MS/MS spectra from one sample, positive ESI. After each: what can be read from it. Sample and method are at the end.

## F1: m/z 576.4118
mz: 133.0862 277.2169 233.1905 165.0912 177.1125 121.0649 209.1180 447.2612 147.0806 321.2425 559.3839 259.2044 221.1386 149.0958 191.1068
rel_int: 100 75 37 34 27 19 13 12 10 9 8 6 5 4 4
Ion formula C30H58NO9+; adduct and structure open. Class: Benzene and substituted derivatives. Elutes at 356 s.
Fragment ions: m/z 447.2612 C22H39O9+ (loss of C8H19N) | m/z 277.2169 C18H29O2+ | m/z 233.1905 C16H25O+ | m/z 221.1386 C10H21O5+ | m/z 209.1180 C12H17O3+ | m/z 191.1068 C12H15O2+ | m/z 177.1125 C8H17O4+ | m/z 165.0912 C10H13O2+ | m/z 149.0958 C10H13O+ | m/z 147.0806 C10H11O+ | m/z 133.0862 C6H13O3+ | m/z 121.0649 C8H9O+

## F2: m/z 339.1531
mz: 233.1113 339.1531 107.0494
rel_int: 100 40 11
Ion C20H23N2OS+, likely [M+H]+ of C20H22N2OS; structure open. Elutes at 538 s.
Fragment ions: m/z 339.1531 precursor | m/z 233.1113 C13H17N2S+ (loss of C7H6O) | m/z 107.0494 C7H7O+

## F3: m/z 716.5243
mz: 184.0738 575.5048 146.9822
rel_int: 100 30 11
Ion formula C39H75NO8P+; adduct and structure open. Class: Glycerophospholipids. Elutes at 1172 s.
Fragment ions: m/z 575.5048 C37H67O4+ (loss of C2H8NO4P) | m/z 184.0738 C5H15NO4P+

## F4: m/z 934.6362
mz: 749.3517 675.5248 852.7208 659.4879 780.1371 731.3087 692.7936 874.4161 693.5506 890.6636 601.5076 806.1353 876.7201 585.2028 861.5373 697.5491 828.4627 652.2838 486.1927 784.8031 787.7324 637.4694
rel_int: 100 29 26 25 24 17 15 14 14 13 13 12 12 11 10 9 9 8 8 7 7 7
Unassigned. Elutes at 781 s.

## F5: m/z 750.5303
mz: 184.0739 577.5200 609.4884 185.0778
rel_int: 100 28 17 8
Lipid PS 33:0 (C39H76NO10P, [M+H]+); chains and positions are not fixed. Elutes at 1066 s.
Fragment ions: m/z 609.4884 C33H70O7P+ (loss of C6H7NO3) | m/z 577.5200 C37H69O4+ (loss of C2H8NO6P) | m/z 184.0739 C5H15NO4P+

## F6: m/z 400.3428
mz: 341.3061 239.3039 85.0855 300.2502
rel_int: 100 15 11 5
Ion formula C23H46NO4+; adduct and structure open. Elutes at 445 s.
Fragment ions: m/z 341.3061 C21H41O3+ (loss of C2H5NO)

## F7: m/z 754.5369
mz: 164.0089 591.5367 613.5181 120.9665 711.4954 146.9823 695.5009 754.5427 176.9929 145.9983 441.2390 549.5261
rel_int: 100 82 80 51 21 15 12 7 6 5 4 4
Ion C40H78NNaO8P+, likely [M+Na]+ of C40H78NO8P; structure open. Class: Glycerophospholipids. Elutes at 1313 s.
Fragment ions: m/z 754.5427 precursor | m/z 711.4954 C38H73NaO8P+ (loss of C2H5N) | m/z 695.5009 C38H73NaO7P+ (loss of C2H5NO) | m/z 613.5181 C38H70NaO4+ (loss of C2H8NO4P) | m/z 591.5367 C38H71O4+ (loss of C2H7NNaO4P) | m/z 549.5261 C36H69O3+ | m/z 441.2390 C21H39NaO6P+ | m/z 176.9929 C3H7NaO5P+ | m/z 164.0089 C2H8NNaO4P+ | m/z 146.9823 C2H5NaO4P+ | m/z 145.9983 C2H6NNaO3P+

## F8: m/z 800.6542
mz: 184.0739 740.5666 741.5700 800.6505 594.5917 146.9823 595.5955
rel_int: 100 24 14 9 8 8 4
Lipid PC O-38:2 (C46H90NO7P, [M+H]+); chains and positions are not fixed. Elutes at 1444 s.
Fragment ions: m/z 800.6505 precursor | m/z 184.0739 C5H15NO4P+

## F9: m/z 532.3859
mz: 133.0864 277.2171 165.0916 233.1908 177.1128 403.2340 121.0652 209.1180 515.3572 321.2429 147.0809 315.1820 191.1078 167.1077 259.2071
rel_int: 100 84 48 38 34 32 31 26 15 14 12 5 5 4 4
Ion formula C28H54NO8+; adduct and structure open. Class: Benzene and substituted derivatives. Elutes at 361 s.
Fragment ions: m/z 403.2340 C20H35O8+ (loss of C8H19N) | m/z 315.1820 C16H27O6+ | m/z 277.2171 C18H29O2+ | m/z 259.2071 C18H27O+ | m/z 233.1908 C16H25O+ | m/z 209.1180 C12H17O3+ | m/z 191.1078 C12H15O2+ | m/z 167.1077 C10H15O2+ | m/z 165.0916 C10H13O2+ | m/z 147.0809 C10H11O+ | m/z 121.0652 C8H9O+

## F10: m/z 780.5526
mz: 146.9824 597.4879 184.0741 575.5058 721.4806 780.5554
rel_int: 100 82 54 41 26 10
Ion C42H80NNaO8P+, likely [M+Na]+ of C42H80NO8P; structure open. Class: Glycerophospholipids. Elutes at 1159 s.
Fragment ions: m/z 780.5554 precursor | m/z 721.4806 C39H71NaO8P+ (loss of C3H9N) | m/z 575.5058 C37H67O4+ | m/z 146.9824 C2H5NaO4P+

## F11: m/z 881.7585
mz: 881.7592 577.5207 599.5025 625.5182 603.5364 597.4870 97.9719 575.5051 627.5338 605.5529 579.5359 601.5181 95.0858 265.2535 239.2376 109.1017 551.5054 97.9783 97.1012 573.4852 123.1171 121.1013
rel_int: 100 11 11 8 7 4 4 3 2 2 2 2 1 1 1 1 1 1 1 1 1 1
Ion C55H102NaO6+, likely [M+Na]+ of C55H102O6; structure open. Class: Glycerolipids. Elutes at 1703 s.
Fragment ions: m/z 881.7592 precursor | m/z 627.5338 C39H72NaO4+ | m/z 625.5182 C39H70NaO4+ | m/z 605.5529 C39H73O4+ | m/z 603.5364 C39H71O4+ | m/z 601.5181 C37H70NaO4+ | m/z 599.5025 C37H68NaO4+ | m/z 597.4870 C37H66NaO4+ | m/z 579.5359 C37H71O4+ | m/z 577.5207 C37H69O4+ | m/z 575.5051 C37H67O4+ | m/z 551.5054 C35H67O4+ | m/z 265.2535 C18H33O+ | m/z 239.2376 C16H31O+ | m/z 123.1171 C9H15+ | m/z 121.1013 C9H13+ | m/z 109.1017 C8H13+ | m/z 97.1012 C7H13+ | m/z 95.0858 C7H11+

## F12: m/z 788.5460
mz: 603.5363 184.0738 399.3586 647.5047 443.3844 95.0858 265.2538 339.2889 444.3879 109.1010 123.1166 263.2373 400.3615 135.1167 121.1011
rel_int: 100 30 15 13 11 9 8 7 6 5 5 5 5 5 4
Ion C42H79NO10P+, likely [M+H]+ of C42H78NO10P; structure open. Class: Glycerophospholipids. Elutes at 1073 s.
Fragment ions: m/z 647.5047 C36H72O7P+ (loss of C6H7NO3) | m/z 603.5363 C39H71O4+ (loss of C3H8NO6P) | m/z 265.2538 C18H33O+ | m/z 263.2373 C18H31O+ | m/z 184.0738 C5H15NO4P+ | m/z 135.1167 C10H15+ | m/z 123.1166 C9H15+ | m/z 121.1011 C9H13+ | m/z 109.1010 C8H13+ | m/z 95.0858 C7H11+

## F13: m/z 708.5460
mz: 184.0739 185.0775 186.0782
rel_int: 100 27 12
Unknown. Elutes at 1100 s.

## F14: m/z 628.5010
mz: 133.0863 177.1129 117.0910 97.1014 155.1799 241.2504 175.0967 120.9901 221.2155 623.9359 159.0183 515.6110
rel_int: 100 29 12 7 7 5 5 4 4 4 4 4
Ion C32H70NO10+, likely [M+NH4]+ of C32H66O10; structure open. Class: Organooxygen compounds. Elutes at 519 s.
Fragment ions: m/z 177.1129 C8H17O4+ | m/z 175.0967 C8H15O4+ | m/z 155.1799 C11H23+ | m/z 133.0863 C6H13O3+ | m/z 117.0910 C6H13O2+ | m/z 97.1014 C7H13+
Ranked candidates for C32H66O10 [M+NH4]+: CCCCCCCCCCCCCCOCCOCCOCCOCCOCCOCCOCCOCCOCCO 0.48 | other 0.52

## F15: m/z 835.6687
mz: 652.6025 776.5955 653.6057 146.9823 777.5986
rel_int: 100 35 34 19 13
Ion C47H93N2NaO6P+, likely [M+Na]+ of C47H93N2O6P; structure open. Class: Sphingolipids. Elutes at 1402 s.
Fragment ions: m/z 776.5955 C44H84NNaO6P+ (loss of C3H9N) | m/z 652.6025 C42H79NNaO2+ (loss of C5H14NO4P) | m/z 146.9823 C2H5NaO4P+

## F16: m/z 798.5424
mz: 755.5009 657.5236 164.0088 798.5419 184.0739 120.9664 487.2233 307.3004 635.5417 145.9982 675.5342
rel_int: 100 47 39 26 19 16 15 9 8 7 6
Ion formula C45H78NNaO7P+; adduct and structure open. Class: Glycerophospholipids. Elutes at 1300 s.
Fragment ions: m/z 798.5419 precursor | m/z 755.5009 C43H73NaO7P+ (loss of C2H5N) | m/z 657.5236 C43H70NaO3+ (loss of C2H8NO4P) | m/z 635.5417 C43H71O3+ (loss of C2H7NNaO4P) | m/z 487.2233 C25H37NaO6P+ | m/z 307.3004 C21H39O+ | m/z 164.0088 C2H8NNaO4P+ | m/z 145.9982 C2H6NNaO3P+

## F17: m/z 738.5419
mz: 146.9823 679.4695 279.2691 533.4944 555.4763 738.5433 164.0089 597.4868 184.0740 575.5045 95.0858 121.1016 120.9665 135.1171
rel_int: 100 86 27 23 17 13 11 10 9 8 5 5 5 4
Ion C40H78NNaO7P+, likely [M+Na]+ of C40H78NO7P; structure open. Class: Glycerophospholipids. Elutes at 1185 s.
Fragment ions: m/z 738.5433 precursor | m/z 679.4695 C37H69NaO7P+ (loss of C3H9N) | m/z 575.5045 C37H67O4+ (loss of C3H11NNaO3P) | m/z 555.4763 C35H64NaO3+ (loss of C5H14NO4P) | m/z 533.4944 C35H65O3+ | m/z 279.2691 C19H35O+ | m/z 164.0089 C2H8NNaO4P+ | m/z 146.9823 C2H5NaO4P+ | m/z 135.1171 C10H15+ | m/z 121.1016 C9H13+ | m/z 95.0858 C7H11+

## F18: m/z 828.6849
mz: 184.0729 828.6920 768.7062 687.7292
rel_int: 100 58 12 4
ether phosphatidylcholine; PC O-40:2; C48H94NO7P; [M+H]+. Elutes at 1446 s.
Fragment ions: m/z 828.6920 precursor | m/z 184.0729 C5H15NO4P+

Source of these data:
Organism: Homo sapiens
Mass spectrometer: LTQ Orbitrap Velos
Sample: treatment: viral protein NSP2 plasmid; material: cells; strain: HEK293T; time: 48 h
Dataset: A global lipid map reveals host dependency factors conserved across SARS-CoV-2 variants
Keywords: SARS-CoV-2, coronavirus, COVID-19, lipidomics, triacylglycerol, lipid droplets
